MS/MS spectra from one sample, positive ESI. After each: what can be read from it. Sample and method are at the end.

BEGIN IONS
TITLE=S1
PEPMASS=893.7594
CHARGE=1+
453.350 3
429.438 5
429.372 100 C29H49O2+
401.342 4
315.111 3
233.153 3
205.122 4 C13H17O2+
191.106 4 C12H15O2+
165.090 41 C10H13O2+
163.111 6 C11H15O+
END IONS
Ion formula C58H101O6+; adduct and structure open. Confidence 0.96. RT 21.7 min.

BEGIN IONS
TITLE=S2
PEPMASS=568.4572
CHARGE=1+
568.456 28 C33H62NO6+ precursor
397.161 3
368.352 100 C23H46NO2+
341.306 7
328.320 4
311.294 13 C20H39O2+
184.072 6
123.116 25 C9H15+
104.107 6 C5H14NO+
102.091 4
END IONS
Tentative composition C33H62NO6+. Confidence 0.85. RT 21.7 min.

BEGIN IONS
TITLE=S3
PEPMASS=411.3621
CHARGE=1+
411.361 91 C29H47O+ precursor
215.143 47 C15H19O+
201.127 66 C14H17O+
189.127 30 C13H17O+
187.111 45 C13H15O+
175.111 100 C12H15O+
163.111 21 C11H15O+
149.096 35 C10H13O+
71.085 26 C5H11+
57.070 27 C4H9+
END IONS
Tentative composition C29H47O+. Confidence 0.89. RT 21.7 min.

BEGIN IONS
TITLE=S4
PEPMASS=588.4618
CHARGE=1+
429.372 46 C29H49O2+
286.169 3
219.139 4
205.122 4
191.105 3
165.090 28 C10H13O2+
163.112 8 C11H15O+
142.086 100
88.075 16
END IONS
The ion is best explained as C36H62NO5+. RT 21.7 min.

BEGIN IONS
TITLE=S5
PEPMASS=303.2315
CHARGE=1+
303.232 20 C20H31O2+ precursor
205.122 20 C13H17O2+
191.107 27 C12H15O2+
177.091 30 C11H13O2+
165.091 100 C10H13O2+
163.112 17 C11H15O+
149.096 23 C10H13O+
109.101 10 C8H13+
95.085 13 C7H11+
57.070 11 C4H9+
END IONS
Ion formula C20H31O2+; adduct and structure open. Confidence 0.99. RT 21.7 min.

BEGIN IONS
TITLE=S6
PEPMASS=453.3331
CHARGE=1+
453.337 11 C28H46NaO3+ precursor
187.036 100 C9H8NaO3+
184.133 8
123.117 4
106.041 3
95.085 4
END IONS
Ion formula C28H46NaO3+; adduct and structure open. Another ion of the same compound would help confirm this. Confidence 0.91. RT 21.8 min.

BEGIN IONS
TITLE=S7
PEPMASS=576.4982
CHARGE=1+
559.475 15
279.231 100 C18H31O2+
209.153 14 C13H21O2+
173.132 16 C13H17+
137.133 20 C10H17+
123.116 17 C9H15+
109.101 22 C8H13+
95.085 59 C7H11+
81.070 42 C6H9+
67.054 16 C5H7+
END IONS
Likely formula C36H62O4 ([M+NH4]+, ion C36H66NO4+). Confidence 0.95. RT 21.8 min.
Ranked candidates for C36H62O4 [M+NH4]+: CCCCCC=CCC=CCCCCCCCC(=O)OC(C=CC=CCCCCCCCC(=O)O)CCCCC (0.15); CCCCCC=CCC=CCCCCCCCC(=O)OC(CC=CCC=CCCCCCCCC(=O)O)CCC (0.10); FAHFA 18:2/18:2, CCCCCC=CCC=CCCCCCCCC(=O)OC(C=CCC=CCCCCC)CCCCCCC(=O)O (0.07); other (0.68)

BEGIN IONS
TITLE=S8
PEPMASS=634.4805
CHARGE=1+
516.297 5
320.849 5
209.980 6
199.086 6
185.076 19
184.072 100 C5H15NO4P+
105.110 10
104.106 55 C5H14NO+
END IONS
Likely formula C34H68NO7P ([M+H]+, ion C34H69NO7P+). Class: Glycerophospholipids. Confidence 0.96. RT 21.9 min.

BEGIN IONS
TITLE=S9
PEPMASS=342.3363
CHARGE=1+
342.336 9 C21H44NO2+ precursor
314.305 100 C19H40NO2+
104.070 3
85.101 5 C6H13+
83.085 3
74.023 6 C2H4NO2+
71.085 8 C5H11+
69.070 3
62.023 18 CH4NO2+
57.070 11 C4H9+
END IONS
Likely formula C21H43NO2 ([M+H]+, ion C21H44NO2+). Confidence 0.99. RT 21.9 min.
Ranked candidates for C21H43NO2 [M+H]+: ethyl N-octadecylcarbamate, CCCCCCCCCCCCCCCCCCNC(=O)OCC (0.30); other (0.70)

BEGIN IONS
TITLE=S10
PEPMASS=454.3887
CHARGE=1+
314.269 15 C18H36NO3+
257.247 14 C16H33O2+
239.236 63 C16H31O+
123.116 100 C9H15+
109.101 10 C8H13+
97.101 9 C7H13+
95.085 23 C7H11+
83.085 14 C6H11+
81.070 28 C6H9+
57.070 11 C4H9+
END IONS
Ion formula C27H52NO4+; adduct and structure open. Confidence 0.96. RT 21.9 min.

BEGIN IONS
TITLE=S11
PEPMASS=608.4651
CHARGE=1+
591.458 8
426.401 2
258.110 2
185.076 19
184.073 100 C5H15NO4P+
105.110 15
104.107 78 C5H14NO+
86.096 6 C5H12N+
END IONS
[M+H]+ of LPC 24:0, C32H66NO7P (rule-based lipid annotation). RT 21.9 min.

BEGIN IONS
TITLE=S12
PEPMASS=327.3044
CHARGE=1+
327.305 52 C24H39+ precursor
161.132 77 C12H17+
149.132 30 C11H17+
147.117 100 C11H15+
135.117 64 C10H15+
123.117 40 C9H15+
109.101 73 C8H13+
98.984 32
95.085 59 C7H11+
81.070 45 C6H9+
END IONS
Ion formula C24H39+; adduct and structure open. Confidence 0.92. RT 21.9 min.

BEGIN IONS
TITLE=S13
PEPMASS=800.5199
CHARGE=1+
800.520 10 C44H76NNaO8P+ precursor
741.445 21 C41H67NaO8P+
617.453 100
595.472 13 C39H63O4+
513.235 3
413.207 3
184.073 19
146.981 42 C2H5NaO4P+
95.085 2
86.096 20 C5H12N+
END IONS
Likely formula C44H76NO8P ([M+Na]+, ion C44H76NNaO8P+). Class: Glycerophospholipids. Confidence 0.92. RT 22.0 min.

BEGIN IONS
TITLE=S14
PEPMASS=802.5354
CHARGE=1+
802.535 14 C44H78NNaO8P+ precursor
743.461 22 C41H69NaO8P+
619.468 100
597.487 23 C39H65O4+
465.238 4
184.073 24
146.981 82 C2H5NaO4P+
95.085 3
86.096 28 C5H12N+
81.069 3
END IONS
Likely formula C44H78NO8P ([M+Na]+, ion C44H78NNaO8P+). Confidence 0.96. RT 22.0 min.

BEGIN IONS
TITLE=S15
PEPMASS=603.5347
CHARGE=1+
603.534 100 C39H71O4+ precursor
265.252 42 C18H33O+
135.116 24 C10H15+
121.101 25 C9H13+
109.101 36 C8H13+
97.101 34 C7H13+
95.085 59 C7H11+
83.085 35 C6H11+
81.070 36 C6H9+
69.070 27 C5H9+
END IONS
Likely formula C39H72O5 ([M+H-H2O]+, ion C39H71O4+). Class: Glycerolipids. Confidence 0.93. RT 22.0 min.

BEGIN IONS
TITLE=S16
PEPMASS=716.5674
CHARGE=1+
536.505 13
520.512 4
518.494 31
506.493 9 C33H64NO2+
282.279 9 C18H36NO+
272.258 6 C16H34NO2+
264.268 100 C18H34N+
252.268 19 C17H34N+
247.241 2
184.073 9
END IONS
HexCer 34:1;O3, C40H77NO9, [M+H]+ (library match). Only the total of carbons and double bonds is known. RT 22.1 min.

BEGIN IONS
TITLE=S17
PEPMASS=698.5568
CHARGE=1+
536.502 8 C34H66NO3+
520.507 7 C34H66NO2+
518.492 28 C34H64NO2+
506.492 6 C33H64NO2+
282.279 6 C18H36NO+
272.258 5 C16H34NO2+
264.268 100 C18H34N+
252.268 15 C17H34N+
239.094 3
119.085 9 C9H11+
END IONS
Fragments are those of a hexosylceramide. Mass fits HexCer 18:1;O2/16:1, C40H75NO8, as [M+H]+. RT 22.1 min.

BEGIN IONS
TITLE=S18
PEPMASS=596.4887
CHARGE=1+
596.488 30 C35H66NO6+ precursor
422.398 4
396.383 100 C25H50NO2+
356.351 3
339.325 12 C22H43O2+
123.116 24 C9H15+
102.091 3
81.069 3
END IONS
Ion formula C35H66NO6+; adduct and structure open. Class: Fatty Acyls. Confidence 0.93. RT 22.1 min.

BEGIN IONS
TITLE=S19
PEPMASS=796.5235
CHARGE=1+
698.557 9 C40H76NO8+
536.504 24 C34H66NO3+
520.508 9 C34H66NO2+
518.494 52
506.494 12 C33H64NO2+
282.278 8 C18H36NO+
272.258 6 C16H34NO2+
264.268 100 C18H34N+
252.268 15 C17H34N+
184.073 25 C9H12O4+•
END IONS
Likely formula C40H77NO12S ([M+H]+, ion C40H78NO12S+). Confidence 0.95. RT 22.1 min.

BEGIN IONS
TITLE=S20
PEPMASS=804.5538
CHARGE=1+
311.277 5
310.274 3
268.271 21
267.268 15 C18H35O+
186.078 7
185.076 21
184.073 100 C5H15NO4P+
125.000 2
86.096 4 C5H12N+
END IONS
PC 38:7, C46H78NO8P, [M+H]+; phosphatidylcholine by its class-specific fragments. Only the total of carbons and double bonds is known. RT 22.1 min.

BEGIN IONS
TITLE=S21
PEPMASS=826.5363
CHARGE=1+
826.535 9 C46H78NNaO8P+ precursor
767.461 19 C43H69NaO8P+
643.594 2
643.469 100
621.486 11 C41H65O4+
513.236 3
184.072 18
146.981 38 C2H5NaO4P+
86.096 20 C5H12N+
END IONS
Likely formula C46H78NO8P ([M+Na]+, ion C46H78NNaO8P+). Class: Glycerophospholipids. Confidence 0.97. RT 22.1 min.

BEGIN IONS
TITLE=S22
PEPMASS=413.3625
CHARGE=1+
301.141 22
189.016 10
147.065 11 C6H11O4+
129.054 52 C6H9O3+
111.044 100 C6H7O2+
101.059 62 C5H9O2+
85.101 9 C6H13+
83.049 12 C5H7O+
71.085 11 C5H11+
57.070 8 C4H9+
END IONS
Likely formula C25H48O4 ([M+H]+, ion C25H49O4+). Class: Fatty Acyls. Confidence 0.96. RT 22.2 min.

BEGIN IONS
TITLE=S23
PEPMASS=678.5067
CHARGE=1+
186.078 15
185.076 29
184.073 100 C5H15NO4P+
86.096 3
END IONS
Fragments are those of a phosphatidylcholine. Mass fits PC 28:0, C36H72NO8P, as [M+H]+. RT 22.2 min.

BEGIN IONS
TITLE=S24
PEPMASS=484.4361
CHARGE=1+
484.435 15 C29H58NO4+ precursor
384.347 7 C23H46NO3+
344.315 3
311.294 34 C20H39O2+
174.149 60 C9H20NO2+
142.123 100 C8H16NO+
123.117 3
118.086 4 C5H12NO2+
100.076 5 C5H10NO+
78.055 4
END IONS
Tentative composition C29H58NO4+. Confidence 0.82. RT 22.2 min.

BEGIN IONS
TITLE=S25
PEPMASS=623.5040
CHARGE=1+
623.502 100 C41H67O4+ precursor
131.085 41 C10H11+
117.069 31 C9H9+
109.101 36 C8H13+
105.069 31 C8H9+
95.085 71 C7H11+
93.069 39 C7H9+
91.054 51 C7H7+
81.069 50 C6H9+
79.054 35 C6H7+
END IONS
Likely formula C41H68O5 ([M+H-H2O]+, ion C41H67O4+). Class: Glycerolipids. Confidence 0.94. RT 22.2 min.

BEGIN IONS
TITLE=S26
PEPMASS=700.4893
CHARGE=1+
700.486 19 C36H72NNaO8P+ precursor
641.414 23
517.422 58
495.440 37 C31H59O4+
264.268 14
225.042 6
221.084 5
184.073 10
146.981 100 C2H5NaO4P+
86.096 23 C5H12N+
END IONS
Tentative: PC 28:0 (C36H72NO8P, [M+Na]+). Sum composition; the individual chains are not resolved. Class: phosphatidylcholine. RT 22.2 min.

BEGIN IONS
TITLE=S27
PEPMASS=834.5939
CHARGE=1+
492.477 54 C32H62NO2+
474.466 15 C32H60NO+
462.467 5 C31H60NO+
282.279 8 C18H36NO+
264.268 79 C18H34N+
254.247 11 C16H32NO+
252.268 6 C17H34N+
236.237 100 C16H30N+
224.237 8 C15H30N+
184.073 14 C9H12O4+•
END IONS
Likely formula C44H83NO13 ([M+H]+, ion C44H84NO13+). Class: Sphingolipids. Confidence 0.97. RT 22.3 min.

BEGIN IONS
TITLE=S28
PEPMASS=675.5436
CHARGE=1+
186.078 13
185.076 30
184.073 100 C5H15NO4P+
86.096 3
END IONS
[M+H]+ of SM 32:1;O2, C37H75N2O6P (rule-based lipid annotation). RT 22.3 min.

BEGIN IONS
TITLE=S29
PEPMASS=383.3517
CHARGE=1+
131.070 9 C6H11O3+
114.063 20
113.059 59 C6H9O2+
96.052 11
95.049 25 C6H7O+
86.068 14
85.065 52 C5H9O+
68.057 25
67.054 100 C5H7+
57.070 20 C4H9+
END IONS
Likely formula C24H46O3 ([M+H]+, ion C24H47O3+). Class: Fatty Acyls. Confidence 0.94. RT 22.3 min.
Ranked candidates for C24H46O3 [M+H]+: octadecyl 5-hydroxy-2-methylpent-2-enoate, CCCCCCCCCCCCCCCCCCOC(=O)C(C)=CCCO (0.18); other (0.82)

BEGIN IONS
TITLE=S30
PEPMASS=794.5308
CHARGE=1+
794.524 5 C42H78NNaO9P+ precursor
735.456 39 C39H69NaO9P+
670.489 3
611.464 100
441.238 3
185.077 5
184.072 45
146.981 7 C2H5NaO4P+
86.904 2
86.096 16 C5H12N+
END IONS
Lipid PC 34:3;O (C42H78NO9P, [M+Na]+); chains and positions are not fixed. Confidence 0.90. RT 22.3 min.

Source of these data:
Organism or sample type: Homo sapiens
MS platform: Orbitrap Eclipse
Preparation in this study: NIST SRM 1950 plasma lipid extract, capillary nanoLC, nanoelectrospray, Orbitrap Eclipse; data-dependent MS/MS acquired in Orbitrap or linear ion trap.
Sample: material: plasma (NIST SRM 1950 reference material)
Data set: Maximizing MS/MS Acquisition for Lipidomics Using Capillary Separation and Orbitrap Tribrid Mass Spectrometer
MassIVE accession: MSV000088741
